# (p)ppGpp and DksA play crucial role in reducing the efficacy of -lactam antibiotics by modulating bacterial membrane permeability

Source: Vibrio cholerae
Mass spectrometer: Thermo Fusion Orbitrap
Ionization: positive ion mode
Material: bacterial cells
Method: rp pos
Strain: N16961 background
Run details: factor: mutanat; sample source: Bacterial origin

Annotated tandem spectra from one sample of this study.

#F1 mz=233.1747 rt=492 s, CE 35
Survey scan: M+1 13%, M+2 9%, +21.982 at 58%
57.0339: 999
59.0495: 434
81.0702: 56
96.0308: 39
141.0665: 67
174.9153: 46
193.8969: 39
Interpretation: Ion formula C12H25O4+; adduct and structure open.
Ranked candidates: 0.05 C=CCOCC(C)OCC(C)OCC(C)O as [M+H]+ | 0.05 Tetrapropylene glycol, CC(O)COC(C)COC(C)COC(C)CO as [M+H-H2O]+ | 0.90 something else
Peaks: 57.0339 C3H5O+ | 59.0495 C3H7O+ | 81.0702 C6H9+

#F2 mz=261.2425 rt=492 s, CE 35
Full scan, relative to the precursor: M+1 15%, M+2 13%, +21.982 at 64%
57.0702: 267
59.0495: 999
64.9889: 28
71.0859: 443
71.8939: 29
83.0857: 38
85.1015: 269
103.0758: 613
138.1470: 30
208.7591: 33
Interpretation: C15H33O3+; most likely C15H32O3 as [M+H]+. No structure assigned. Class: Organooxygen compounds.
Ranked candidates for C15H32O3 [M+H]+: 0.45 1-[2-(2-methoxyethoxy)ethoxy]decane, CCCCCCCCCCOCCOCCOC | 0.55 something else
Peaks: 57.0702 C4H9+ | 59.0495 C3H7O+ | 71.0859 C5H11+ | 85.1015 C6H13+ | 103.0758 C5H11O2+

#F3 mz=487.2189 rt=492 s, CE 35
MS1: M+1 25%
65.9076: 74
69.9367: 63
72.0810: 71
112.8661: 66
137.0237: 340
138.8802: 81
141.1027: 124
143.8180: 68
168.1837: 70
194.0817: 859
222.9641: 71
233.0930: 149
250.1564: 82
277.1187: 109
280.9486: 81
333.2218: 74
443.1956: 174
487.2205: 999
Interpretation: C24H31N4O7+; most likely C24H30N4O7 as [M+H]+. No structure assigned. Class: Benzene and substituted derivatives.
Ranked candidates: 0.19 CC1OC(c2cccc(O)c2O)=NC1C(=O)NCCCNCCCNC(=O)c1cccc(O)c1O as [M+H]+ (in silico) | 0.06 CC(O)C(NC(=O)c1cccc(O)c1O)C(=O)NCCCNCCCNC(=O)c1cccc(O)c1O as [M+H-H2O]+ | 0.75 something else
Peaks: 72.0810 C4H10N+ | 137.0237 C7H5O3+ | 141.1027 C7H13N2O+ | 194.0817 C10H12NO3+ | 233.0930 C12H13N2O3+ | 250.1564 C13H20N3O2+ | 277.1187 C14H17N2O4+ | 487.2205 precursor

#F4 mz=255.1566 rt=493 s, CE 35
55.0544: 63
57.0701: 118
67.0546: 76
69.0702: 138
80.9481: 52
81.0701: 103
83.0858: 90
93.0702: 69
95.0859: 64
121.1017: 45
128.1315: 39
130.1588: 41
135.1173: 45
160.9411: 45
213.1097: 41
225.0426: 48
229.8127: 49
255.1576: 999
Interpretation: Ion formula C12H24NaO4+; adduct and structure open. Another ion of the same compound would help confirm this.
Peaks: 55.0544 C4H7+ | 57.0701 C4H9+ | 67.0546 C5H7+ | 69.0702 C5H9+ | 81.0701 C6H9+ | 83.0858 C6H11+ | 93.0702 C7H9+ | 95.0859 C7H11+ | 121.1017 C9H13+ | 135.1173 C10H15+ | 213.1097 C9H18NaO4+ | 255.1576 precursor

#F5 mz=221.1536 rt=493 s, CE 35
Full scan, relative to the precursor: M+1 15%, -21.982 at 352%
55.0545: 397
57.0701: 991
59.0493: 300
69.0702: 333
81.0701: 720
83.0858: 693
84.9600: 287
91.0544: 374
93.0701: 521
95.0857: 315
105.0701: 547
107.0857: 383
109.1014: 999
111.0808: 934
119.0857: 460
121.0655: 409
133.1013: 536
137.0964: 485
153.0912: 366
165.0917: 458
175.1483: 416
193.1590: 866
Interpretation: Ion formula C14H21O2+; adduct and structure open.
Peaks: 55.0545 C4H7+ | 57.0701 C4H9+ | 59.0493 C3H7O+ | 69.0702 C5H9+ | 81.0701 C6H9+ | 83.0858 C6H11+ | 91.0544 C7H7+ | 93.0701 C7H9+ | 95.0857 C7H11+ | 105.0701 C8H9+ | 107.0857 C8H11+ | 109.1014 C8H13+ | 111.0808 C7H11O+ | 119.0857 C9H11+ | 121.0655 C8H9O+ | 133.1013 C10H13+ | 137.0964 C9H13O+ | 153.0912 C9H13O2+ | 165.0917 C10H13O2+ | 175.1483 C13H19+ | 193.1590 C13H21O+

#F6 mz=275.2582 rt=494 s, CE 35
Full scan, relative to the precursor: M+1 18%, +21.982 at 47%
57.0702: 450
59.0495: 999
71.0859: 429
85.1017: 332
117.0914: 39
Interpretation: C16H35O3+; most likely C16H34O3 as [M+H]+. No structure assigned.
Ranked candidates for C16H34O3 [M+H]+: 0.11 1-(1-decoxypropan-2-yloxy)propan-2-ol, CCCCCCCCCCOCC(C)OCC(C)O | 0.08 CC(C)CCCC(C)CCOCC(C)OCC(C)O (in silico) | 0.81 something else
Peaks: 57.0702 C4H9+ | 59.0495 C3H7O+ | 71.0859 C5H11+ | 85.1017 C6H13+

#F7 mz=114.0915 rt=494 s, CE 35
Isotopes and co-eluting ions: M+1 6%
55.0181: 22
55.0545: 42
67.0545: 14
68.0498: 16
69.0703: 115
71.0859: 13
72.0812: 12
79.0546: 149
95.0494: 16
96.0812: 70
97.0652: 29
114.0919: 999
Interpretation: Ion formula C6H12NO+; adduct and structure open.
Peaks: 55.0181 C3H3O+ | 55.0545 C4H7+ | 67.0545 C5H7+ | 68.0498 C4H6N+ | 69.0703 C5H9+ | 71.0859 C5H11+ | 72.0812 C4H10N+ | 79.0546 C6H7+ | 96.0812 C6H10N+ | 97.0652 C6H9O+ | 114.0919 precursor

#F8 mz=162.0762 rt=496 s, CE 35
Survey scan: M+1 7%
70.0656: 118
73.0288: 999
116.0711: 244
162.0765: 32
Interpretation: Ion formula C6H12NO4+; adduct and structure open.
Peaks: 70.0656 C4H8N+ | 73.0288 C3H5O2+ | 116.0711 C5H10NO2+ | 162.0765 precursor

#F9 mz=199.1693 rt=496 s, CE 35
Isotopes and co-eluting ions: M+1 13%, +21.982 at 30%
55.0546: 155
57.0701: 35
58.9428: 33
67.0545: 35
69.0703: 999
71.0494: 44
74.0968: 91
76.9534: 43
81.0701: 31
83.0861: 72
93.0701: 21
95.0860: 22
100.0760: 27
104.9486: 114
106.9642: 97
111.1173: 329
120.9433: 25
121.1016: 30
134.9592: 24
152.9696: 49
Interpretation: Ion formula C12H23O2+; adduct and structure open.
Peaks: 55.0546 C4H7+ | 69.0703 C5H9+ | 71.0494 C4H7O+ | 83.0861 C6H11+ | 111.1173 C8H15+

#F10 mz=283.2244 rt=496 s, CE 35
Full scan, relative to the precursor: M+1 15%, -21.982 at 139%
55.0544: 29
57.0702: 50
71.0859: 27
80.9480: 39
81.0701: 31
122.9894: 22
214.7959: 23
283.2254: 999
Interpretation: C15H32NaO3+; most likely C15H32O3 as [M+Na]+. No structure assigned. Another ion of the same compound would help confirm this.
Peaks: 55.0544 C4H7+ | 57.0702 C4H9+ | 71.0859 C5H11+ | 81.0701 C6H9+ | 283.2254 precursor

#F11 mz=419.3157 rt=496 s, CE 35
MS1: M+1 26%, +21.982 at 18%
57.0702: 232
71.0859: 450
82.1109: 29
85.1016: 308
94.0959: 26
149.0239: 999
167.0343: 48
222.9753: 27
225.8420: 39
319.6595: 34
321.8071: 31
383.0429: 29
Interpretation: Level 4: C26H42O4 | [M+H]+.
Peaks: 57.0702 C4H9+ | 71.0859 C5H11+ | 85.1016 C6H13+ | 149.0239 C8H5O3+ | 167.0343 C8H7O4+

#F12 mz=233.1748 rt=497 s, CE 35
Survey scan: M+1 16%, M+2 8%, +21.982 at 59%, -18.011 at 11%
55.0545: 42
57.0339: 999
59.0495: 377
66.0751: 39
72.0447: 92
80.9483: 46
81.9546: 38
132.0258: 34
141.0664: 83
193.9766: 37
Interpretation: Ion formula C12H25O4+; adduct and structure open.
Ranked candidates: 0.05 C=CCOCC(C)OCC(C)OCC(C)O as [M+H]+ | 0.05 Tetrapropylene glycol, CC(O)COC(C)COC(C)COC(C)CO as [M+H-H2O]+ | 0.90 something else
Peaks: 55.0545 C4H7+ | 57.0339 C3H5O+ | 59.0495 C3H7O+

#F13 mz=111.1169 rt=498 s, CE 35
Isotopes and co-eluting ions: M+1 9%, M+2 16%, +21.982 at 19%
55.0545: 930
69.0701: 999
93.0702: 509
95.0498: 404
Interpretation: Ion formula C8H15+; adduct and structure open.
Peaks: 55.0545 C4H7+ | 69.0701 C5H9+

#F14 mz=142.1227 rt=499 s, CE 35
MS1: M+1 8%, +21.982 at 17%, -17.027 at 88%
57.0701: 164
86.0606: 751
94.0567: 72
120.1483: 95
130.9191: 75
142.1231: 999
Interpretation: Ion formula C8H16NO+; adduct and structure open.
Peaks: 57.0701 C4H9+ | 86.0606 C4H8NO+ | 142.1231 precursor

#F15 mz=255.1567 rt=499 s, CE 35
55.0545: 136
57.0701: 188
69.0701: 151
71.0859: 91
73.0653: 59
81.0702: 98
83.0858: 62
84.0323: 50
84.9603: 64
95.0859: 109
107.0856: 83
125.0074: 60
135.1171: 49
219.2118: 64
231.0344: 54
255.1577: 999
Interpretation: Ion formula C12H24NaO4+; adduct and structure open. Another ion of the same compound would help confirm this.
Peaks: 55.0545 C4H7+ | 57.0701 C4H9+ | 69.0701 C5H9+ | 71.0859 C5H11+ | 73.0653 C4H9O+ | 81.0702 C6H9+ | 83.0858 C6H11+ | 95.0859 C7H11+ | 107.0856 C8H11+ | 135.1171 C10H15+ | 255.1577 precursor

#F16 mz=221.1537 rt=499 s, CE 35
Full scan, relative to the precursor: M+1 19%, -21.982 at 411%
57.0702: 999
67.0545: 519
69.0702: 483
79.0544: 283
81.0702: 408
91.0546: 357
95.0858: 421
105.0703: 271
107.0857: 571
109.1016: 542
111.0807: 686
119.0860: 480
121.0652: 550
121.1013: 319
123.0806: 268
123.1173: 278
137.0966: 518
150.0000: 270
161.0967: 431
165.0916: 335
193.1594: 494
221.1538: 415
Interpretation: Ion formula C14H21O2+; adduct and structure open.
Peaks: 57.0702 C4H9+ | 67.0545 C5H7+ | 69.0702 C5H9+ | 79.0544 C6H7+ | 81.0702 C6H9+ | 91.0546 C7H7+ | 95.0858 C7H11+ | 105.0703 C8H9+ | 107.0857 C8H11+ | 109.1016 C8H13+ | 111.0807 C7H11O+ | 119.0860 C9H11+ | 121.0652 C8H9O+ | 121.1013 C9H13+ | 123.0806 C8H11O+ | 123.1173 C9H15+ | 137.0966 C9H13O+ | 161.0967 C11H13O+ | 165.0916 C10H13O2+ | 193.1594 C13H21O+ | 221.1538 precursor

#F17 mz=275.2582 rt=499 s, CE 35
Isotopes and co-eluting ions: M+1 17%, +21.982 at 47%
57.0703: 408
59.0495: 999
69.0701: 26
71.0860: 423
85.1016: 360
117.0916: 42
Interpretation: C16H35O3+; most likely C16H34O3 as [M+H]+. No structure assigned.
Ranked candidates for C16H34O3 [M+H]+: 0.11 1-(1-decoxypropan-2-yloxy)propan-2-ol, CCCCCCCCCCOCC(C)OCC(C)O | 0.08 CC(C)CCCC(C)CCOCC(C)OCC(C)O (in silico) | 0.81 something else
Peaks: 57.0703 C4H9+ | 59.0495 C3H7O+ | 71.0860 C5H11+ | 85.1016 C6H13+ | 117.0916 C6H13O2+

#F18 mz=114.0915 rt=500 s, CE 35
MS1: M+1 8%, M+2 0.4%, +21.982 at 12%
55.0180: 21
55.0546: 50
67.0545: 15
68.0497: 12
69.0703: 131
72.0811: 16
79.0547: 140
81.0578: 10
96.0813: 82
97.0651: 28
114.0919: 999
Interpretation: Ion formula C6H12NO+; adduct and structure open.
Peaks: 55.0180 C3H3O+ | 55.0546 C4H7+ | 67.0545 C5H7+ | 68.0497 C4H6N+ | 69.0703 C5H9+ | 72.0811 C4H10N+ | 79.0547 C6H7+ | 96.0813 C6H10N+ | 97.0651 C6H9O+ | 114.0919 precursor

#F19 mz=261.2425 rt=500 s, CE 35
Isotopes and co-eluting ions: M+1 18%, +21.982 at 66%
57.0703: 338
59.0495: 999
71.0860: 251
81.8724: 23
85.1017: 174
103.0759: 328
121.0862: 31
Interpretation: C15H33O3+; most likely C15H32O3 as [M+H]+. No structure assigned.
Ranked candidates for C15H32O3 [M+H]+: 0.45 1-[2-(2-methoxyethoxy)ethoxy]decane, CCCCCCCCCCOCCOCCOC | 0.55 something else
Peaks: 57.0703 C4H9+ | 59.0495 C3H7O+ | 71.0860 C5H11+ | 85.1017 C6H13+ | 103.0759 C5H11O2+

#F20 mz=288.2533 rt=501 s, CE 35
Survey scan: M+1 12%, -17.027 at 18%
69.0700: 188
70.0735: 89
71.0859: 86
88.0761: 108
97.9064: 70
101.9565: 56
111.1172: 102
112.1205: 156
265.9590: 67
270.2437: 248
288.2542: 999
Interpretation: Ion formula C16H34NO3+; adduct and structure open.
Ranked candidates for C16H33NO3 [M+H]+: 0.09 Lauryl diethanolamide, CCCCCCCCCCCC(=O)N(CCO)CCO | 0.04 CCCC(CCCC1COCCN1CCO)CC(C)O (in silico) | 0.87 something else
Peaks: 69.0700 C5H9+ | 71.0859 C5H11+ | 88.0761 C4H10NO+ | 111.1172 C8H15+ | 270.2437 C16H32NO2+ | 288.2542 precursor

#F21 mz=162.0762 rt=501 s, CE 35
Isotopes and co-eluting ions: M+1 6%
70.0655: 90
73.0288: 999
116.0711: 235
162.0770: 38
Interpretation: Ion formula C6H12NO4+; adduct and structure open.
Peaks: 70.0655 C4H8N+ | 73.0288 C3H5O2+ | 116.0711 C5H10NO2+ | 162.0770 precursor

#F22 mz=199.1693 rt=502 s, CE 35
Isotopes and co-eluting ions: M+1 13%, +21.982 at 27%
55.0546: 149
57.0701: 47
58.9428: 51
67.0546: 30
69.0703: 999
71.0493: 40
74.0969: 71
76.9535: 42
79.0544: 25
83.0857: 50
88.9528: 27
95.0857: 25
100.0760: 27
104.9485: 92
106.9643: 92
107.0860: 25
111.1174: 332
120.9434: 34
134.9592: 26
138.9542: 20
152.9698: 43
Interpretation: Ion formula C12H23O2+; adduct and structure open.
Peaks: 55.0546 C4H7+ | 57.0701 C4H9+ | 69.0703 C5H9+ | 71.0493 C4H7O+ | 83.0857 C6H11+ | 111.1174 C8H15+

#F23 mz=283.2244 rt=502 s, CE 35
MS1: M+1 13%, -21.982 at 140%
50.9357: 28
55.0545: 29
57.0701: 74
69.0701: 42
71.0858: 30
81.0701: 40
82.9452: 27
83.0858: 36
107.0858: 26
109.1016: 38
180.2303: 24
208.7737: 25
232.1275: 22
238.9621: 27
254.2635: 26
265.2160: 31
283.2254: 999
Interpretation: C15H32NaO3+; most likely C15H32O3 as [M+Na]+. No structure assigned. Class: Organooxygen compounds. Another ion of the same compound would help confirm this.
Peaks: 55.0545 C4H7+ | 57.0701 C4H9+ | 69.0701 C5H9+ | 71.0858 C5H11+ | 81.0701 C6H9+ | 83.0858 C6H11+ | 107.0858 C8H11+ | 109.1016 C8H13+ | 265.2160 C15H30NaO2+ | 283.2254 precursor

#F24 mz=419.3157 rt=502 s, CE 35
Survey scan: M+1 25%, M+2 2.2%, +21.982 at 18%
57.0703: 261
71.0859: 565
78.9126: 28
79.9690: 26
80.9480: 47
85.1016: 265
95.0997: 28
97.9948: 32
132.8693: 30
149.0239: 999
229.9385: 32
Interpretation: Ion C26H43O4+; neutral C26H42O4, RDBE 6; structure open.
Peaks: 57.0703 C4H9+ | 71.0859 C5H11+ | 85.1016 C6H13+ | 149.0239 C8H5O3+

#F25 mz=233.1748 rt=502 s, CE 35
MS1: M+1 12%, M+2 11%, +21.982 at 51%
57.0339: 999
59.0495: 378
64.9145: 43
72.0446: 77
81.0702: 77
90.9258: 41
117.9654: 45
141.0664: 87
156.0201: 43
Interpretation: Ion formula C12H25O4+; adduct and structure open.
Ranked candidates: 0.05 C=CCOCC(C)OCC(C)OCC(C)O as [M+H]+ | 0.05 Tetrapropylene glycol, CC(O)COC(C)COC(C)COC(C)CO as [M+H-H2O]+ | 0.90 something else
Peaks: 57.0339 C3H5O+ | 59.0495 C3H7O+ | 81.0702 C6H9+
